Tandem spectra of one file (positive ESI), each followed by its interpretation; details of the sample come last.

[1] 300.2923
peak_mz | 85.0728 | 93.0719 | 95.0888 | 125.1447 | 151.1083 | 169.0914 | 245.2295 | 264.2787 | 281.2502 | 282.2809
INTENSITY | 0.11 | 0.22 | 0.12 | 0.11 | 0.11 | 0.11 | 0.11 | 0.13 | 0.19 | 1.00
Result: Ion formula C18H38NO2+; adduct and structure open. RT 5.5 min.
Annotated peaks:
m/z 93.0719 C7H9+
m/z 282.2809 C18H36NO+ (H2O lost)

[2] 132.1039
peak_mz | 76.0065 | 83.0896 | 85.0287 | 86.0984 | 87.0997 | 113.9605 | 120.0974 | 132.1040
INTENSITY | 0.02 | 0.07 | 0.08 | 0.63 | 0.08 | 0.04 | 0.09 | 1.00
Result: Likely formula C6H13NO2 ([M+H]+, ion C6H14NO2+). Likely class: Carboxylic acids and derivatives. RT 5.7 min.
Structure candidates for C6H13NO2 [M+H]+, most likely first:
Isoleucine, CCC(C)C(N)C(=O)O 0.21
Leucine, CC(C)CC(N)C(=O)O 0.03
none of these 0.76
Annotated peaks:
m/z 86.0984 C5H12N+ (CH2O2 lost)
m/z 132.1040 C6H14NO2+ (precursor)

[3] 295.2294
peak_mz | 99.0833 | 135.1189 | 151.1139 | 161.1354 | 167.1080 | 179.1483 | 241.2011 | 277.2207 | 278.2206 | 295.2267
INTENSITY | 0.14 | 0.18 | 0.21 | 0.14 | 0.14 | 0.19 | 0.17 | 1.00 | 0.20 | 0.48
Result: Ion formula C18H31O3+; adduct and structure open. RT 6.1 min.
Annotated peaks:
m/z 135.1189 C10H15+
m/z 151.1139 C10H15O+
m/z 161.1354 C12H17+
m/z 167.1080 C10H15O2+
m/z 277.2207 C18H29O2+ (H2O lost)
m/z 295.2267 C18H31O3+ (precursor)

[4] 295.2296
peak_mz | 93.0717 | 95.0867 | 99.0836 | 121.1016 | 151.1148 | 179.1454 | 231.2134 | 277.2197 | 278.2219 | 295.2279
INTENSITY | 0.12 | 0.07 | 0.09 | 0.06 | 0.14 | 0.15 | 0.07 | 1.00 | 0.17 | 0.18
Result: Likely formula C18H30O3 ([M+H]+, ion C18H31O3+). RT 6.1 min.
Annotated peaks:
m/z 93.0717 C7H9+
m/z 95.0867 C7H11+
m/z 121.1016 C9H13+
m/z 179.1454 C12H19O+
m/z 231.2134 C17H27+ (CH2O2 + H2O lost)
m/z 277.2197 C18H29O2+ (H2O lost)
m/z 295.2279 C18H31O3+ (precursor)

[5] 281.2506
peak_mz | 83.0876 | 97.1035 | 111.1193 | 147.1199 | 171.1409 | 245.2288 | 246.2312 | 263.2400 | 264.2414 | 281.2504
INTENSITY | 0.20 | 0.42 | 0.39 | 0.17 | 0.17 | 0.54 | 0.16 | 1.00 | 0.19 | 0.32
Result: Likely formula C18H32O2 ([M+H]+, ion C18H33O2+). RT 6.2 min.
Annotated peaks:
m/z 83.0876 C6H11+
m/z 97.1035 C7H13+
m/z 111.1193 C8H15+
m/z 171.1409 C10H19O2+
m/z 245.2288 C18H29+ (2 H2O lost)
m/z 263.2400 C18H31O+ (H2O lost)
m/z 281.2504 C18H33O2+ (precursor)

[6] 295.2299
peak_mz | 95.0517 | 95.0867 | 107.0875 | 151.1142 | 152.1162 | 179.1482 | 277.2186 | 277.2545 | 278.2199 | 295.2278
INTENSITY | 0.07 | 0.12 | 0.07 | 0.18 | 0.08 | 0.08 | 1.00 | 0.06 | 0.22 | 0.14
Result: Likely formula C18H30O3 ([M+H]+, ion C18H31O3+). RT 6.2 min.
Annotated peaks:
m/z 95.0517 C6H7O+
m/z 95.0867 C7H11+
m/z 107.0875 C8H11+
m/z 151.1142 C10H15O+
m/z 277.2186 C18H29O2+ (H2O lost)
m/z 295.2278 C18H31O3+ (precursor)

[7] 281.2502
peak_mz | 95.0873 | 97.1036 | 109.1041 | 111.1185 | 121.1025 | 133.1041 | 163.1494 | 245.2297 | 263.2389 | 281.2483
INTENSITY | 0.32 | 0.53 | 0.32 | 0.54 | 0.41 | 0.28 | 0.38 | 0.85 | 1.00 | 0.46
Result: Likely formula C18H32O2 ([M+H]+, ion C18H33O2+). RT 7.3 min.
Annotated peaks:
m/z 95.0873 C7H11+
m/z 97.1036 C7H13+
m/z 111.1185 C8H15+
m/z 121.1025 C9H13+
m/z 133.1041 C10H13+
m/z 163.1494 C12H19+
m/z 245.2297 C18H29+ (2 H2O lost)
m/z 263.2389 C18H31O+ (H2O lost)
m/z 281.2483 C18H33O2+ (precursor)

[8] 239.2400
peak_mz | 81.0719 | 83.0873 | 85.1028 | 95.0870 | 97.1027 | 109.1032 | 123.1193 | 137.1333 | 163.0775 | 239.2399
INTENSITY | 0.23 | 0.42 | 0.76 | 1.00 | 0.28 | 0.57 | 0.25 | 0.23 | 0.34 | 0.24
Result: Ion formula C16H31O+; adduct and structure open. Likely class: Fatty Acyls. RT 7.6 min.
Annotated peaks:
m/z 81.0719 C6H9+
m/z 83.0873 C6H11+
m/z 85.1028 C6H13+
m/z 95.0870 C7H11+
m/z 97.1027 C7H13+
m/z 109.1032 C8H13+
m/z 123.1193 C9H15+
m/z 137.1333 C10H17+
m/z 239.2399 C16H31O+ (precursor)

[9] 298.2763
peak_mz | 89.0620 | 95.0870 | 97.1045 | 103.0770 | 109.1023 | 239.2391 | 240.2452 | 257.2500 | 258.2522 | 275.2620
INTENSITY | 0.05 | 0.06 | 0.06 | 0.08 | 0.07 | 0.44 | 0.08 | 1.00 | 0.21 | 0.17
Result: Ion formula C18H36NO2+; adduct and structure open. RT 7.7 min.
Annotated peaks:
m/z 95.0870 C7H11+
m/z 103.0770 C5H11O2+
m/z 109.1023 C8H13+
m/z 239.2391 C16H31O+ (C2H5NO lost)
m/z 257.2500 C16H33O2+ (C2H3N lost)

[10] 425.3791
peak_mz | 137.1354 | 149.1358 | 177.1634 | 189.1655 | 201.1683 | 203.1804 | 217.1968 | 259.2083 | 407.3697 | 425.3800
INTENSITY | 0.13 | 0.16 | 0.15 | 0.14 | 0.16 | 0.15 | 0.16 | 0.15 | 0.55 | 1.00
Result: Ion formula C30H49O+; adduct and structure open. Likely class: Prenol lipids. RT 8.0 min.
Annotated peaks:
m/z 189.1655 C14H21+
m/z 203.1804 C15H23+
m/z 217.1968 C16H25+
m/z 259.2083 C18H27O+
m/z 407.3697 C30H47+ (H2O lost)
m/z 425.3800 C30H49O+ (precursor)

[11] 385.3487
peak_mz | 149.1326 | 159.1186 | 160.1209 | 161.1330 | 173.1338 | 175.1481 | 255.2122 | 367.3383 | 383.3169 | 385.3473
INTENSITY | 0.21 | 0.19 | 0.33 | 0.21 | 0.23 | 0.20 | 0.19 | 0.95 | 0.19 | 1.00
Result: Ion formula C27H45O+; adduct and structure open. Likely class: Steroids and steroid derivatives. RT 8.0 min.
Annotated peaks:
m/z 149.1326 C11H17+
m/z 159.1186 C12H15+
m/z 161.1330 C12H17+
m/z 173.1338 C13H17+
m/z 175.1481 C13H19+
m/z 255.2122 C19H27+
m/z 367.3383 C27H43+ (H2O lost)
m/z 385.3473 C27H45O+ (precursor)

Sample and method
Source: Homo sapiens
MS platform: maXis
Preparation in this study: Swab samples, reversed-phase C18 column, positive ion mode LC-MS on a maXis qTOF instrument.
Method: C18 column, positive mode, maXis
Material: skin swab, foot
Title: Surferbiome Morocco
